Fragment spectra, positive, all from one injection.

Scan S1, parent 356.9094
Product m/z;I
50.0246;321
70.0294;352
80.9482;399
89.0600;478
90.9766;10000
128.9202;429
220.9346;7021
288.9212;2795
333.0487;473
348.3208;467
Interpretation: Unknown. Elutes at 5.9 min.

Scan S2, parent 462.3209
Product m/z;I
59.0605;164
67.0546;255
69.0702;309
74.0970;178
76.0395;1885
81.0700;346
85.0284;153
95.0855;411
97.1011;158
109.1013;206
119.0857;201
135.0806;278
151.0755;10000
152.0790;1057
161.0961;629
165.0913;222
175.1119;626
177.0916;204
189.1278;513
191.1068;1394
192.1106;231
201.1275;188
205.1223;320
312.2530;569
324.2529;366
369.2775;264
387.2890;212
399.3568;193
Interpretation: Assigned ions: 312.2530 C18H34NO3+, 191.1068 C12H15O2+, 175.1119 C12H15O+, 161.0961 C11H13O+, 151.0755 C9H11O2+, 76.0395 C2H6NO2+. C27H44NO5+; most likely C27H43NO5 as [M+H]+. No structure assigned. Elutes at 5.1 min.
Ranked candidates for C27H43NO5 [M+H]+: Cc1c(O)cc2c(c1C)OC(C)(CCCC(C)CCCC(C)CCC(=O)NCC(=O)O)CC2 (in silico): 20%; other: 80%

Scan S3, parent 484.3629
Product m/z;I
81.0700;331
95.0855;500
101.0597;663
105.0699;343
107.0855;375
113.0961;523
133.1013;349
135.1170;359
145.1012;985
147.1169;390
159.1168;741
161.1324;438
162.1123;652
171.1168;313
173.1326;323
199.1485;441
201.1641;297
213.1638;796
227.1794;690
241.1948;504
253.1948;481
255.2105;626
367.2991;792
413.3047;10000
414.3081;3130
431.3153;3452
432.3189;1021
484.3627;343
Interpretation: Peaks explained: 431.3153 C27H43O4+, 413.3047 C27H41O3+. C27H50NO6+; most likely C27H46O6 as [M+NH4]+. No structure assigned. Likely class: Steroids and steroid derivatives. Elutes at 4.5 min.
Ranked candidates for C27H46O6 [M+NH4]+: CC(CCC(O)C(C)C(=O)O)C1CCC2C3C(O)CC4CC(O)CCC4(C)C3CC(O)C12C: 13%; CC(CCCC(C)(O)C(=O)O)C1CCC2C3C(O)CC4CC(O)CCC4(C)C3CC(O)C12C: 11%; CC(CCC(O)C(C)C(=O)O)C1C(O)CC2C3C(O)CC4CC(O)CCC4(C)C3CCC21C: 3%; other: 73%

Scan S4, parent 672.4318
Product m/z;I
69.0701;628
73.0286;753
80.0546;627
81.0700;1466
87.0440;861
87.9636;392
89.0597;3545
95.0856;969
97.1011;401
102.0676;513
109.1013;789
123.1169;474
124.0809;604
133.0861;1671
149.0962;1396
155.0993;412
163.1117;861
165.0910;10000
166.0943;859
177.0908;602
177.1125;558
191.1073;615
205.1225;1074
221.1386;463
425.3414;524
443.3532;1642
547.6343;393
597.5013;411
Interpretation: Fragment formulas: 165.0910 C10H13O2+, 89.0597 C4H9O2+. C35H62NO11+; most likely C35H58O11 as [M+NH4]+. No structure assigned. Elutes at 5.0 min.

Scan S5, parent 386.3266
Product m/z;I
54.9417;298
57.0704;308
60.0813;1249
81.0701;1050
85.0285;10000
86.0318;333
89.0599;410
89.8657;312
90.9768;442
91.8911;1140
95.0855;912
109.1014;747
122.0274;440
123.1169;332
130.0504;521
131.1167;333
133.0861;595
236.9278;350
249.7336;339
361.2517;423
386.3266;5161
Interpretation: Assigned ions: 85.0285 C4H5O2+, 60.0813 C3H10N+. The ion is C22H44NO4+. Likely class: Fatty Acyls. Elutes at 5.0 min.

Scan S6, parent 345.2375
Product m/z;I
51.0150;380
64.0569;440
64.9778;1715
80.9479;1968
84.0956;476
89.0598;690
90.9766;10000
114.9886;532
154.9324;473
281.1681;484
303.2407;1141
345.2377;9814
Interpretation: Unknown. Elutes at 6.0 min.

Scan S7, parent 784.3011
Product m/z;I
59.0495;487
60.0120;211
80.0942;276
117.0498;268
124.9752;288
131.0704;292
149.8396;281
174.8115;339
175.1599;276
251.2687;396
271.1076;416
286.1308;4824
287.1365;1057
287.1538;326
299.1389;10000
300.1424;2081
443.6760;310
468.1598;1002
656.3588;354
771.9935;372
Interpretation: No annotation. Elutes at 5.9 min.

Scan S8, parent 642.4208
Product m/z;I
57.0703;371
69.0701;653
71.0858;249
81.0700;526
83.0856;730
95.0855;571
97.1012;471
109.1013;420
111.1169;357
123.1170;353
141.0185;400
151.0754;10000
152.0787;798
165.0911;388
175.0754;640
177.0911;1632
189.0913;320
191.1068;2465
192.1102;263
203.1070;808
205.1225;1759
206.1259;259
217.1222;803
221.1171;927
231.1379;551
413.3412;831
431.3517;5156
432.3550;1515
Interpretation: Peaks explained: 431.3517 C28H47O3+, 221.1171 C13H17O3+, 205.1225 C13H17O2+, 191.1068 C12H15O2+, 177.0911 C11H13O2+, 151.0754 C9H11O2+. C34H60NO10+; most likely C34H56O10 as [M+NH4]+. No structure assigned. Elutes at 5.0 min.

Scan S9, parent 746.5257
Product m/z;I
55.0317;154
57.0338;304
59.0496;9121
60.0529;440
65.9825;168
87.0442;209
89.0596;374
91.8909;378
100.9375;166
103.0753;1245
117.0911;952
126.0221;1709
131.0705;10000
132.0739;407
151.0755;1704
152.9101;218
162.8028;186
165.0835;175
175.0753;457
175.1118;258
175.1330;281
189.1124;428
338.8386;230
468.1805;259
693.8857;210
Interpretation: Assigned ions: 131.0705 C6H11O3+, 59.0496 C3H7O+. C36H76NO14+; most likely C36H72O14 as [M+NH4]+. No structure assigned. Likely class: Organooxygen compounds. Elutes at 5.0 min.
Ranked candidates for C36H72O14 [M+NH4]+: CC(O)COC(C)COC(C)COC(C)COC(C)COC(C)COC(C)COC(C)COC(C)COC(C)COC(C)COCCC(=O)O: 15%; other: 85%

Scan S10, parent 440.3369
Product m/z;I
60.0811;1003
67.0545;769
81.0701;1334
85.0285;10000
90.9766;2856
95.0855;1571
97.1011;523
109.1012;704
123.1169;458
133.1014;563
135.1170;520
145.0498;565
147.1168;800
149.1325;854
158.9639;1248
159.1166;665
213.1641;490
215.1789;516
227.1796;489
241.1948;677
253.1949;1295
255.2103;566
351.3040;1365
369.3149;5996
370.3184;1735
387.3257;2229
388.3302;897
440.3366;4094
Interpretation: Main product ions: 95.0855 C7H11+, 85.0285 C4H5O2+. CAR 18:2;O, C25H45NO5, [M+H]+; acylcarnitine by its class-specific fragments. Elutes at 4.8 min.

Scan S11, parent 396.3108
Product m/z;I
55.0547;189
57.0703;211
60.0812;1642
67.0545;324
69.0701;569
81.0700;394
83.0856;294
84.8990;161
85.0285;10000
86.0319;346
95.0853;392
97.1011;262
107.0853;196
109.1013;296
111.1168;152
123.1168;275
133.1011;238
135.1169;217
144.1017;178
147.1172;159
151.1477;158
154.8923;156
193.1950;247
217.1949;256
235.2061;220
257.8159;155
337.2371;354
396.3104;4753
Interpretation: Fragments: 85.0285 C4H5O2+, 69.0701 C5H9+, 60.0812 C3H10N+. acylcarnitine; CAR 16:2; C23H41NO4; [M+H]+. Elutes at 4.9 min.

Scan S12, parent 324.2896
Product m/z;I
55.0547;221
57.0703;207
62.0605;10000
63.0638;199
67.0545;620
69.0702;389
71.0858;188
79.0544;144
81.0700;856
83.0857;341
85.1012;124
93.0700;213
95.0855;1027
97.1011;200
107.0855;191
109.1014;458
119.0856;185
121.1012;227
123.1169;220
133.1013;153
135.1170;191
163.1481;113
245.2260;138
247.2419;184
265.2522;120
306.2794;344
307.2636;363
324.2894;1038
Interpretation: Fragments: 95.0855 C7H11+, 81.0700 C6H9+, 67.0545 C5H7+, 62.0605 C2H8NO+. [M+H]+ of NAE 18:2, C20H37NO2. Elutes at 5.9 min.

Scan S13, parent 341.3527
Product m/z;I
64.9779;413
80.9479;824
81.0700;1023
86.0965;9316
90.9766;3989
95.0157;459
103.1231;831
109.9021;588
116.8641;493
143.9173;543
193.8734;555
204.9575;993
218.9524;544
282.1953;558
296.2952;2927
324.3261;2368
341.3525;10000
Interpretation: Peaks explained: 324.3261 C21H42NO+, 296.2952 C19H38NO+, 103.1231 C5H15N2+, 86.0965 C5H12N+, 81.0700 C6H9+. C21H45N2O+; most likely C21H44N2O as [M+H]+. No structure assigned. Elutes at 5.1 min.

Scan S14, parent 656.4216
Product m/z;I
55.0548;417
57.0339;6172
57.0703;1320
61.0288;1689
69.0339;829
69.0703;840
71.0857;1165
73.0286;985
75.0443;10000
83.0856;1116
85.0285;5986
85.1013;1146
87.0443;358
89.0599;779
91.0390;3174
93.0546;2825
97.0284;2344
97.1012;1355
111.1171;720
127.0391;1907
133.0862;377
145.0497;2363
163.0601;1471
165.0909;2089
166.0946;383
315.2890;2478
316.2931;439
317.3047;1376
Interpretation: Assigned ions: 85.0285 C4H5O2+, 75.0443 C3H7O2+, 57.0339 C3H5O+. C31H62NO13+; most likely C31H58O13 as [M+NH4]+. No structure assigned. Elutes at 5.4 min.

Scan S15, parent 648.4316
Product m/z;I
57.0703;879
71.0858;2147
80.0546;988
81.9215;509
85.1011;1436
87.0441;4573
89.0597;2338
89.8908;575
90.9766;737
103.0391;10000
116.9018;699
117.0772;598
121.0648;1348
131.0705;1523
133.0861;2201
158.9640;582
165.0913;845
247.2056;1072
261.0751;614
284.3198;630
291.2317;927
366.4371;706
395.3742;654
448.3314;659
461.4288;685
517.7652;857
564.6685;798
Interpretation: Assigned ions: 103.0391 C4H7O3+, 89.0597 C4H9O2+, 87.0441 C4H7O2+. C33H62NO11+; most likely C33H58O11 as [M+NH4]+. No structure assigned. Likely class: Phenol ethers. Elutes at 5.8 min.
Ranked candidates for C33H58O11 [M+NH4]+: CCCCCCCCCc1ccc(OCCOCCOCCOCCOCCOCCOCCOCCOCC(=O)O)cc1 (in silico): 20%; CCC(C)CCC(CC)c1ccc(OCCOCCOCCOCCOCCOCCOCCOCCOCC(=O)O)cc1: 4%; other: 76%

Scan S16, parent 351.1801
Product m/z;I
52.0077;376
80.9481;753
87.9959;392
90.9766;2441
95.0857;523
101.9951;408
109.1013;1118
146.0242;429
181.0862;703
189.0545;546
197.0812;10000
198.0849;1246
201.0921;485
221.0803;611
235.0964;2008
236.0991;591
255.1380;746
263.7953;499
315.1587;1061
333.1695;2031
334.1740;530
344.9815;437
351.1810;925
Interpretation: Main product ions: 333.1695 C19H25O5+, 235.0964 C13H15O4+, 197.0812 C10H13O4+, 109.1013 C8H13+. C19H27O6+; most likely C19H26O6 as [M+H]+. No structure assigned. Elutes at 4.8 min.

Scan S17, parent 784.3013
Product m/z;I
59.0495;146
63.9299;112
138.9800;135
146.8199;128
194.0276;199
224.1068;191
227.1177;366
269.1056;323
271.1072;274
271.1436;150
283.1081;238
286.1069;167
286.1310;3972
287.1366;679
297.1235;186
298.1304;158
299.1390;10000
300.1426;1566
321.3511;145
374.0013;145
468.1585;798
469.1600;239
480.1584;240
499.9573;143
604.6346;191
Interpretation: Unassigned. Elutes at 5.7 min.

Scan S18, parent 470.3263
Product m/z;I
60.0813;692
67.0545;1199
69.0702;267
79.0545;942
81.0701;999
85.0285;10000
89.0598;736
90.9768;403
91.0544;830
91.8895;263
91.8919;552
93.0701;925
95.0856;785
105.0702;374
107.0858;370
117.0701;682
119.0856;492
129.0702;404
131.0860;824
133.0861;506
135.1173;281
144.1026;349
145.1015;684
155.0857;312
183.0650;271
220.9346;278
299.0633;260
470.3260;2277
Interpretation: Fragment formulas: 85.0285 C4H5O2+, 67.0545 C5H7+. The ion is C29H44NO4+. Likely class: Fatty Acyls. Elutes at 5.2 min.

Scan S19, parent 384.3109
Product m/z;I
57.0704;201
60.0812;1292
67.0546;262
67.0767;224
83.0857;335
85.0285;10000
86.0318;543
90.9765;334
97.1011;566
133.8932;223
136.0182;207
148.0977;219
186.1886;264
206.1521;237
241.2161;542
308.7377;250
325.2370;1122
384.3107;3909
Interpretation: Fragments: 325.2370 C19H33O4+, 97.1011 C7H13+, 85.0285 C4H5O2+, 60.0812 C3H10N+. Fragments are those of a acylcarnitine. Mass fits CAR 15:1, C22H41NO4, as [M+H]+. Elutes at 4.8 min.

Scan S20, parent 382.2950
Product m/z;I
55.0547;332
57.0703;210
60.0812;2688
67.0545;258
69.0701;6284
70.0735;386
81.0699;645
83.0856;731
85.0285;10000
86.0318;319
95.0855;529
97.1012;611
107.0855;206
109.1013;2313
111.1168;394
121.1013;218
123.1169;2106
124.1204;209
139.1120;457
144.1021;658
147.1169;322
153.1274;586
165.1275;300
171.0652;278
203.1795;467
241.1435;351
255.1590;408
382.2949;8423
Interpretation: Peaks explained: 123.1169 C9H15+, 109.1013 C8H13+, 85.0285 C4H5O2+, 83.0856 C6H11+, 69.0701 C5H9+, 60.0812 C3H10N+. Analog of CAR 18:2; mass difference -42.0470, -C3H6. Likely C22H39NO4, observed as [M+H]+. Suggests C3H6 fewer (shorter chain). The formula is firmer than the structure. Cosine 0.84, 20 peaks. Elutes at 4.5 min.

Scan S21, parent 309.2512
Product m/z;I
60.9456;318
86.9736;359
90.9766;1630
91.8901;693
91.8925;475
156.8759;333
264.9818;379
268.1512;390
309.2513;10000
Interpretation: No confident match or formula. Elutes at 5.1 min.

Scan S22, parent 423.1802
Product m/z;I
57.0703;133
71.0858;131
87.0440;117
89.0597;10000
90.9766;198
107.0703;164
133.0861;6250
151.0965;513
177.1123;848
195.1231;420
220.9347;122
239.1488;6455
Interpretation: Best formula C25H26O6 as [M+H]+; not identified further. Elutes at 5.9 min.

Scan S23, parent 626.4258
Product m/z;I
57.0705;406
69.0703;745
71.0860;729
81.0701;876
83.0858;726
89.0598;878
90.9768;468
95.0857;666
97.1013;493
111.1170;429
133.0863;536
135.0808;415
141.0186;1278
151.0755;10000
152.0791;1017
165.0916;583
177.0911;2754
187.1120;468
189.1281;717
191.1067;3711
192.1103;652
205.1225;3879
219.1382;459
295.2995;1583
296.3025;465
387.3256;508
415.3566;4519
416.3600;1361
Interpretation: Peaks explained: 415.3566 C28H47O2+, 205.1225 C13H17O2+, 151.0755 C9H11O2+. C34H60NO9+; most likely C34H56O9 as [M+NH4]+. No structure assigned. Likely class: Prenol lipids. Elutes at 6.5 min.

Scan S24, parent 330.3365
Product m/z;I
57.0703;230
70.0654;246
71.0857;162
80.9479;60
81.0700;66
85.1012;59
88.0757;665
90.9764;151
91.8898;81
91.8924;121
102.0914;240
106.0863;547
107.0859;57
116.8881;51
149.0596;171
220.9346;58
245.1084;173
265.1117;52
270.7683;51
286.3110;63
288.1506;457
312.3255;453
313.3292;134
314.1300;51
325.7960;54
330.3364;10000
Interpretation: Fragment formulas: 312.3255 C20H42NO+, 57.0703 C4H9+. The ion is C20H44NO2+. Elutes at 5.2 min.

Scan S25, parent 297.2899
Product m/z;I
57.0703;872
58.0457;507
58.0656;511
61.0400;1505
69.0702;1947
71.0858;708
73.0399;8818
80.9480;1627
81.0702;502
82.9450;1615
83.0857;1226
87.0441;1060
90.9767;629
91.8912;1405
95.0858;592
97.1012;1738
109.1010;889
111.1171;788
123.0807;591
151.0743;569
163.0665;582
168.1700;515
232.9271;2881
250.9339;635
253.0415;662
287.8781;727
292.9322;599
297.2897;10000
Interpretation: Assigned ions: 97.1012 C7H13+, 83.0857 C6H11+, 73.0399 C2H5N2O+, 69.0702 C5H9+. C18H37N2O+; most likely C18H36N2O as [M+H]+. No structure assigned. Elutes at 5.1 min.
Ranked candidates for C18H36N2O [M+H]+: [(Z)-heptadec-8-enyl]urea, CCCCCCCCC=CCCCCCCCNC(N)=O: 51%; other: 49%

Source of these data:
Source: Homo sapiens
MS platform: Q Exactive
Study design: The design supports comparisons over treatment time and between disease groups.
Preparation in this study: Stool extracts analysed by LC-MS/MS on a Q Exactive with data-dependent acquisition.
Material: feces
Time: week 0
Clinical group: Crohn's disease
Dataset: Untargeted Metabolomics Samples UCSD
